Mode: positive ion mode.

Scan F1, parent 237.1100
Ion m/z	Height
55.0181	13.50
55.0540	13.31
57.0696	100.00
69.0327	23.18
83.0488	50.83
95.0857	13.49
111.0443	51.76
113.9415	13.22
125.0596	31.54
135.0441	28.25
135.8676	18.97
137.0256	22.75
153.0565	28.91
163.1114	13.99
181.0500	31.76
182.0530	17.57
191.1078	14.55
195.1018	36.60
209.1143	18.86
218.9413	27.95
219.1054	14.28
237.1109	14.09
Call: Ion formula C13H17O4+; adduct and structure open. tR 74 s.
Structure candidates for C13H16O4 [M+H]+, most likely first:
- COc1cc2c(cc1OC)C(=O)CC(C)(C)O2 0.09
- 1-(5-acetyl-2,4-dihydroxyphenyl)-3-methylbutan-1-one, CC(=O)c1cc(C(=O)CC(C)C)c(O)cc1O 0.03
- none of these 0.88
Assigned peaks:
- 237.1109 precursor
- 195.1018 C11H15O3+ (loss of C2H2O)
- 191.1078 C12H15O2+ (loss of CH2O2)
- 181.0500 C9H9O4+ (loss of C4H8)
- 163.1114 C11H15O+ (loss of C2H2O3)
- 135.0441 C8H7O2+
- 125.0596 C7H9O2+
- 111.0443 C6H7O2+
- 95.0857 C7H11+
- 83.0488 C5H7O+
- 69.0327 C4H5O+
- 57.0696 C4H9+
- 55.0540 C4H7+
- 55.0181 C3H3O+

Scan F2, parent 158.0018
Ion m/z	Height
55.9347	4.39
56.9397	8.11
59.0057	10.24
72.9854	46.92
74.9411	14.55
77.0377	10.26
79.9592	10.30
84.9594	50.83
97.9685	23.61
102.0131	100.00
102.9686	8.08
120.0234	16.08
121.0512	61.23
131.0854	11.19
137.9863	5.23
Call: No annotation. tR 88 s.

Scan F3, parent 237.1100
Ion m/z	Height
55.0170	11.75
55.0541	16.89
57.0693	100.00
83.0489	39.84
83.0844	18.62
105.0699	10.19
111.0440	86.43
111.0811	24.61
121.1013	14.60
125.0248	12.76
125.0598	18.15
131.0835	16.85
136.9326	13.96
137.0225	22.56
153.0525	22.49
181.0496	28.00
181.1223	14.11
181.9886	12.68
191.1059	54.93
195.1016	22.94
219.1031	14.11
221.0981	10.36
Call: Ion formula C13H17O4+; adduct and structure open. tR 102 s.
Structure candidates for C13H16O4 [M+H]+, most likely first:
- COc1cc2c(cc1OC)C(=O)CC(C)(C)O2 0.10
- none of these 0.90
Assigned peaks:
- 195.1016 C11H15O3+ (loss of C2H2O)
- 191.1059 C12H15O2+ (loss of CH2O2)
- 181.1223 C11H17O2+ (loss of C2O2)
- 181.0496 C9H9O4+ (loss of C4H8)
- 137.0225 C7H5O3+
- 125.0598 C7H9O2+
- 121.1013 C9H13+
- 111.0811 C7H11O+
- 111.0440 C6H7O2+
- 105.0699 C8H9+
- 83.0489 C5H7O+
- 57.0693 C4H9+
- 55.0541 C4H7+
- 55.0170 C3H3O+

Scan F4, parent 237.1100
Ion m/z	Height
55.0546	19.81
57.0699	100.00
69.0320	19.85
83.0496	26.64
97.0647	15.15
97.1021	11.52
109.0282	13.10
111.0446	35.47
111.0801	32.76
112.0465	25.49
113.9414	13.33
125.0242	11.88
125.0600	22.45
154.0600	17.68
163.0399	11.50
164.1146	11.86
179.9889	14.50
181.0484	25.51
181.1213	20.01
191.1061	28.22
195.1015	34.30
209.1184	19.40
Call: Ion formula C13H17O4+; adduct and structure open. tR 114 s.
Assigned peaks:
- 209.1184 C12H17O3+ (loss of CO)
- 195.1015 C11H15O3+ (loss of C2H2O)
- 191.1061 C12H15O2+ (loss of CH2O2)
- 163.0399 C9H7O3+ (loss of C4H10O)
- 125.0600 C7H9O2+
- 125.0242 C6H5O3+
- 111.0801 C7H11O+
- 111.0446 C6H7O2+
- 109.0282 C6H5O2+
- 97.1021 C7H13+
- 97.0647 C6H9O+
- 83.0496 C5H7O+
- 57.0699 C4H9+
- 55.0546 C4H7+

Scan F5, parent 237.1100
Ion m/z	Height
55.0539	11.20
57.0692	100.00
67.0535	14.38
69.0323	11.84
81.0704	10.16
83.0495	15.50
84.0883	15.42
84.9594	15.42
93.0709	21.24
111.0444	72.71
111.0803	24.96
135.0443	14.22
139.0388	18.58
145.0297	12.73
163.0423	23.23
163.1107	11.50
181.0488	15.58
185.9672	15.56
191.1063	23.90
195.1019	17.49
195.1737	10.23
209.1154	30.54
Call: Ion formula C13H17O4+; adduct and structure open. tR 117 s.
Assigned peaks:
- 195.1019 C11H15O3+ (loss of C2H2O)
- 191.1063 C12H15O2+ (loss of CH2O2)
- 181.0488 C9H9O4+ (loss of C4H8)
- 139.0388 C7H7O3+ (loss of C6H10O)
- 135.0443 C8H7O2+
- 111.0803 C7H11O+
- 111.0444 C6H7O2+
- 93.0709 C7H9+
- 83.0495 C5H7O+
- 81.0704 C6H9+
- 67.0535 C5H7+
- 57.0692 C4H9+
- 55.0539 C4H7+

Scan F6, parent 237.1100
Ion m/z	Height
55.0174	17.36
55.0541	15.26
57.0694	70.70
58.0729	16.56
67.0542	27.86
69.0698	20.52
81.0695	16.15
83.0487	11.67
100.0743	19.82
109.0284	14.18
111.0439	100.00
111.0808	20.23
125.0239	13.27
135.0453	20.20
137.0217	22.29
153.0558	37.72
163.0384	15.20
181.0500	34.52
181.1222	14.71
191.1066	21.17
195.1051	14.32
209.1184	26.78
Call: Ion formula C13H17O4+; adduct and structure open. tR 122 s.
Assigned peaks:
- 209.1184 C12H17O3+ (loss of CO)
- 191.1066 C12H15O2+ (loss of CH2O2)
- 181.1222 C11H17O2+ (loss of C2O2)
- 181.0500 C9H9O4+ (loss of C4H8)
- 163.0384 C9H7O3+ (loss of C4H10O)
- 125.0239 C6H5O3+
- 111.0808 C7H11O+
- 111.0439 C6H7O2+
- 109.0284 C6H5O2+
- 83.0487 C5H7O+
- 81.0695 C6H9+
- 69.0698 C5H9+
- 67.0542 C5H7+
- 57.0694 C4H9+
- 55.0541 C4H7+
- 55.0174 C3H3O+

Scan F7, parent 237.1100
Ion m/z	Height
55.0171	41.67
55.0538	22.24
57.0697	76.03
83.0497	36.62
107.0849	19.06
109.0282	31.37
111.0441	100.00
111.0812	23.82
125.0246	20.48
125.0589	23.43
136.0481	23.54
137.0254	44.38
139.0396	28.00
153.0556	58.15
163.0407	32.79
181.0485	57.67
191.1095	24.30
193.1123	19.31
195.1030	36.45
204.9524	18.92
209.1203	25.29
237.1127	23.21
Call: Ion formula C13H17O4+; adduct and structure open. tR 145 s.
Structure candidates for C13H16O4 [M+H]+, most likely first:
- COc1cc2c(cc1OC)C(=O)CC(C)(C)O2 0.38
- 2-ethyl-5,7-dimethoxy-2,3-dihydrochromen-4-one, CCC1CC(=O)c2c(OC)cc(OC)cc2O1 0.09
- (4-formyl-2-methoxyphenyl) pentanoate, CCCCC(=O)Oc1ccc(C=O)cc1OC 0.05
- none of these 0.48
Assigned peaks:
- 237.1127 precursor
- 153.0556 C8H9O3+ (loss of C5H8O)
- 139.0396 C7H7O3+ (loss of C6H10O)
- 125.0589 C7H9O2+
- 111.0812 C7H11O+
- 111.0441 C6H7O2+
- 109.0282 C6H5O2+
- 107.0849 C8H11+
- 83.0497 C5H7O+
- 57.0697 C4H9+
- 55.0538 C4H7+
- 55.0171 C3H3O+

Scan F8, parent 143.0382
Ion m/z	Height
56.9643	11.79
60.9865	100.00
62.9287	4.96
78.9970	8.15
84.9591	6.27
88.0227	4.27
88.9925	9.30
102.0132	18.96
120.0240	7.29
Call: Unknown. tR 150 s.

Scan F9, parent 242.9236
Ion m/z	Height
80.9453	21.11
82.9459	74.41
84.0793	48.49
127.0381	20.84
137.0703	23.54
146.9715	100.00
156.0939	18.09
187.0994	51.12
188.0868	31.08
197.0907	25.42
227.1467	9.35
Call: No confident match or formula. tR 160 s.

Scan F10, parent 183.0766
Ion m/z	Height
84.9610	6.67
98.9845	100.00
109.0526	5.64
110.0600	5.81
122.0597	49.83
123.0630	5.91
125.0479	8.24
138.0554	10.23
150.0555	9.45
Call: C6H16O4P+; most likely C6H15O4P as [M+H]+. No structure assigned. Likely class: Organic phosphoric acids and derivatives. tR 163 s.
Structure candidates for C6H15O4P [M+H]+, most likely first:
- Triethyl phosphate, CCOP(=O)(OCC)OCC 0.43
- Diisopropylphosphate, CC(C)OP(=O)(O)OC(C)C 0.05
- none of these 0.52
Assigned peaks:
- 98.9845 H4O4P+ (loss of C6H12)

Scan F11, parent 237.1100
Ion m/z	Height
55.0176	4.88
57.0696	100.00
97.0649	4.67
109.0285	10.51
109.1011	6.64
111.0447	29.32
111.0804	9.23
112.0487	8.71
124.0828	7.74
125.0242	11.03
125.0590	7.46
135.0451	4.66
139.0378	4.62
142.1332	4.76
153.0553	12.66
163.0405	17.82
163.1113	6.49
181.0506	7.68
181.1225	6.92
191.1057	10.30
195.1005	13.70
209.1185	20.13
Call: Ion formula C13H17O4+; adduct and structure open. tR 163 s.
Assigned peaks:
- 209.1185 C12H17O3+ (loss of CO)
- 181.1225 C11H17O2+ (loss of C2O2)
- 163.1113 C11H15O+ (loss of C2H2O3)
- 153.0553 C8H9O3+ (loss of C5H8O)
- 135.0451 C8H7O2+
- 125.0590 C7H9O2+
- 125.0242 C6H5O3+
- 111.0804 C7H11O+
- 111.0447 C6H7O2+
- 109.1011 C8H13+
- 109.0285 C6H5O2+
- 97.0649 C6H9O+
- 57.0696 C4H9+
- 55.0176 C3H3O+

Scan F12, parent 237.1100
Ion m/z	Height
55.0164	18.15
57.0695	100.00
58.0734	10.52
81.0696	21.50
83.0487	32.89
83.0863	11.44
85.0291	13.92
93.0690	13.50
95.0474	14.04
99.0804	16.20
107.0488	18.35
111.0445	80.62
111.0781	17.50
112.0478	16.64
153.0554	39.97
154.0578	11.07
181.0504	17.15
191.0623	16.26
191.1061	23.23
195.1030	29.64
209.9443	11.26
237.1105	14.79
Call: Ion formula C13H17O4+; adduct and structure open. tR 183 s.
Assigned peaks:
- 237.1105 precursor
- 191.1061 C12H15O2+ (loss of CH2O2)
- 181.0504 C9H9O4+ (loss of C4H8)
- 153.0554 C8H9O3+ (loss of C5H8O)
- 111.0445 C6H7O2+
- 107.0488 C7H7O+
- 99.0804 C6H11O+
- 93.0690 C7H9+
- 85.0291 C4H5O2+
- 83.0863 C6H11+
- 83.0487 C5H7O+
- 81.0696 C6H9+
- 57.0695 C4H9+

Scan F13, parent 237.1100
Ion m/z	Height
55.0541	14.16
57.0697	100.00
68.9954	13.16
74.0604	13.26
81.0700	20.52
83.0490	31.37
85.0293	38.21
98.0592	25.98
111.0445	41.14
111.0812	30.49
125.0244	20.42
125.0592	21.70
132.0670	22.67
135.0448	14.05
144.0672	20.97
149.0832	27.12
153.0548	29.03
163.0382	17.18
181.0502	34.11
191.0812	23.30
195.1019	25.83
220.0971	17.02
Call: Ion formula C13H17O4+; adduct and structure open. tR 188 s.
Structure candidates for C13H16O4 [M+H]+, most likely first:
- COc1cc2c(cc1OC)C(=O)CC(C)(C)O2 0.14
- methyl 2-(2,2-dimethylpropanoyloxy)benzoate, COC(=O)c1ccccc1OC(=O)C(C)(C)C 0.04
- none of these 0.82
Assigned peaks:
- 195.1019 C11H15O3+ (loss of C2H2O)
- 181.0502 C9H9O4+ (loss of C4H8)
- 163.0382 C9H7O3+ (loss of C4H10O)
- 153.0548 C8H9O3+ (loss of C5H8O)
- 135.0448 C8H7O2+
- 125.0592 C7H9O2+
- 125.0244 C6H5O3+
- 111.0812 C7H11O+
- 111.0445 C6H7O2+
- 85.0293 C4H5O2+
- 83.0490 C5H7O+
- 81.0700 C6H9+
- 57.0697 C4H9+
- 55.0541 C4H7+

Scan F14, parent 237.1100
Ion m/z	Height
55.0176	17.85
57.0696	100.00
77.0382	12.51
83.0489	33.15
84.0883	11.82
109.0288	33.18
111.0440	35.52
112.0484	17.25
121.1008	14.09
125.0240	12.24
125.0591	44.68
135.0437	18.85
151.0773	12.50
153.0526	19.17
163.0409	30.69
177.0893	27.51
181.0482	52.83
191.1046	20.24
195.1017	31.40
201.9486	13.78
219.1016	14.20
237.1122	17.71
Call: Ion formula C13H17O4+; adduct and structure open. tR 211 s.
Assigned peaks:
- 237.1122 precursor
- 219.1016 C13H15O3+ (loss of H2O)
- 195.1017 C11H15O3+ (loss of C2H2O)
- 135.0437 C8H7O2+
- 125.0591 C7H9O2+
- 125.0240 C6H5O3+
- 121.1008 C9H13+
- 111.0440 C6H7O2+
- 109.0288 C6H5O2+
- 83.0489 C5H7O+
- 77.0382 C6H5+
- 57.0696 C4H9+
- 55.0176 C3H3O+

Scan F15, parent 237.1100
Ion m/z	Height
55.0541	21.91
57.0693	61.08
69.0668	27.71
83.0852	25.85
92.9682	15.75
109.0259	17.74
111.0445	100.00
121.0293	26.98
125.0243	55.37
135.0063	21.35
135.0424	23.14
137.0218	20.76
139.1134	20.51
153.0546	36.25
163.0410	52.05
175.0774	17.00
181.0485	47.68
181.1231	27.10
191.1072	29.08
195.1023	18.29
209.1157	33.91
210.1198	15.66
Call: Ion formula C13H17O4+; adduct and structure open. tR 217 s.
Assigned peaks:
- 195.1023 C11H15O3+ (loss of C2H2O)
- 191.1072 C12H15O2+ (loss of CH2O2)
- 181.1231 C11H17O2+ (loss of C2O2)
- 153.0546 C8H9O3+ (loss of C5H8O)
- 125.0243 C6H5O3+
- 121.0293 C7H5O2+
- 111.0445 C6H7O2+
- 83.0852 C6H11+
- 57.0693 C4H9+
- 55.0541 C4H7+

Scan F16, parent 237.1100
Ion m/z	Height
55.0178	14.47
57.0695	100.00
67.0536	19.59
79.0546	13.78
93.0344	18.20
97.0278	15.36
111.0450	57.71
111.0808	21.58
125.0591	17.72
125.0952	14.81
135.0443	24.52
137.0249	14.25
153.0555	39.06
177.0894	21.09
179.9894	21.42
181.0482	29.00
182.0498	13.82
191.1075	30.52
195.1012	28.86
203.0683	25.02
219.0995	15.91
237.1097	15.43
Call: Ion formula C13H17O4+; adduct and structure open. tR 219 s.
Assigned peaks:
- 237.1097 precursor
- 195.1012 C11H15O3+ (loss of C2H2O)
- 191.1075 C12H15O2+ (loss of CH2O2)
- 153.0555 C8H9O3+ (loss of C5H8O)
- 135.0443 C8H7O2+
- 125.0952 C8H13O+
- 125.0591 C7H9O2+
- 111.0808 C7H11O+
- 111.0450 C6H7O2+
- 97.0278 C5H5O2+
- 93.0344 C6H5O+
- 79.0546 C6H7+
- 67.0536 C5H7+
- 57.0695 C4H9+
- 55.0178 C3H3O+

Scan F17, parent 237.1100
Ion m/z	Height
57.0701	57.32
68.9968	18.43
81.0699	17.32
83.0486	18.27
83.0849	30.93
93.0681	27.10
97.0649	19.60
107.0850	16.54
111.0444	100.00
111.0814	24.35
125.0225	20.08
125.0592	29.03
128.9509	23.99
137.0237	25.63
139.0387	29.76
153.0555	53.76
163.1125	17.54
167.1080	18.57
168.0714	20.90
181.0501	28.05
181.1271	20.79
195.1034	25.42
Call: Ion formula C13H17O4+; adduct and structure open. tR 255 s.
Structure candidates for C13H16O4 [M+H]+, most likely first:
- Ethyl vanillin isobutyrate, CCOc1cc(C=O)ccc1OC(=O)C(C)C 0.10
- COc1cc2c(cc1OC)C(=O)CC(C)(C)O2 0.08
- Xyloketal H, CC1COC2(C)Oc3cc(O)cc(O)c3CC12 0.05
- none of these 0.77
Assigned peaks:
- 181.0501 C9H9O4+ (loss of C4H8)
- 163.1125 C11H15O+ (loss of C2H2O3)
- 153.0555 C8H9O3+ (loss of C5H8O)
- 139.0387 C7H7O3+ (loss of C6H10O)
- 137.0237 C7H5O3+
- 125.0592 C7H9O2+
- 125.0225 C6H5O3+
- 111.0814 C7H11O+
- 111.0444 C6H7O2+
- 107.0850 C8H11+
- 97.0649 C6H9O+
- 83.0849 C6H11+
- 83.0486 C5H7O+
- 81.0699 C6H9+
- 68.9968 C3HO2+
- 57.0701 C4H9+

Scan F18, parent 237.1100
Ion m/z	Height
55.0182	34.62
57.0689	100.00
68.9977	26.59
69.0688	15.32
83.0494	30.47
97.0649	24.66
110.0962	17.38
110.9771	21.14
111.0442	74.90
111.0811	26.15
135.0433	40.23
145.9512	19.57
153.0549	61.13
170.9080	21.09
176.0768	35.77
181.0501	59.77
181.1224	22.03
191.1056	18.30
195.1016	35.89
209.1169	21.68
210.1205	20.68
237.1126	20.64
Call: Ion formula C13H17O4+; adduct and structure open. tR 272 s.
Assigned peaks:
- 237.1126 precursor
- 209.1169 C12H17O3+ (loss of CO)
- 195.1016 C11H15O3+ (loss of C2H2O)
- 181.1224 C11H17O2+ (loss of C2O2)
- 181.0501 C9H9O4+ (loss of C4H8)
- 153.0549 C8H9O3+ (loss of C5H8O)
- 135.0433 C8H7O2+
- 111.0811 C7H11O+
- 111.0442 C6H7O2+
- 97.0649 C6H9O+
- 83.0494 C5H7O+
- 68.9977 C3HO2+
- 57.0689 C4H9+
- 55.0182 C3H3O+

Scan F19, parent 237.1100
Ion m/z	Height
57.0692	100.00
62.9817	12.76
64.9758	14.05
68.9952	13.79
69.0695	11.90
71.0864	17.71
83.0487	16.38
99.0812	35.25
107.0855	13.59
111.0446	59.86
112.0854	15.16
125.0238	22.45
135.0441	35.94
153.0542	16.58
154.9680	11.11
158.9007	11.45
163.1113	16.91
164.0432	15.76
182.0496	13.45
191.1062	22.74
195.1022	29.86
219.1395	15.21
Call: Ion formula C13H17O4+; adduct and structure open. tR 275 s.
Assigned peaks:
- 195.1022 C11H15O3+ (loss of C2H2O)
- 191.1062 C12H15O2+ (loss of CH2O2)
- 163.1113 C11H15O+ (loss of C2H2O3)
- 153.0542 C8H9O3+ (loss of C5H8O)
- 135.0441 C8H7O2+
- 125.0238 C6H5O3+
- 111.0446 C6H7O2+
- 107.0855 C8H11+
- 99.0812 C6H11O+
- 83.0487 C5H7O+
- 71.0864 C5H11+
- 69.0695 C5H9+
- 57.0692 C4H9+

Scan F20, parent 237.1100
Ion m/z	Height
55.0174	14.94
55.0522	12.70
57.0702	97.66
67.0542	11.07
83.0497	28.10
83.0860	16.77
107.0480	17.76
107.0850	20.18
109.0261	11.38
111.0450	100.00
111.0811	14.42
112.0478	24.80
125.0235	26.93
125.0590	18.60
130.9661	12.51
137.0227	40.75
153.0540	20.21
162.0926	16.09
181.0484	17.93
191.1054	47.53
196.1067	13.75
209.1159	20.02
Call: Ion formula C13H17O4+; adduct and structure open. tR 280 s.
Assigned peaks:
- 153.0540 C8H9O3+ (loss of C5H8O)
- 137.0227 C7H5O3+
- 125.0590 C7H9O2+
- 125.0235 C6H5O3+
- 111.0811 C7H11O+
- 111.0450 C6H7O2+
- 107.0850 C8H11+
- 83.0860 C6H11+
- 83.0497 C5H7O+
- 67.0542 C5H7+
- 57.0702 C4H9+
- 55.0174 C3H3O+

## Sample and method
Source: Streptomyces sp.
Run details: medium: GYM; extract: XAD resin adsorption; material: culture broth; strain: CBMAI 2043
Title: Endophytic Streptomyces sp. CBMAI 2043
MassIVE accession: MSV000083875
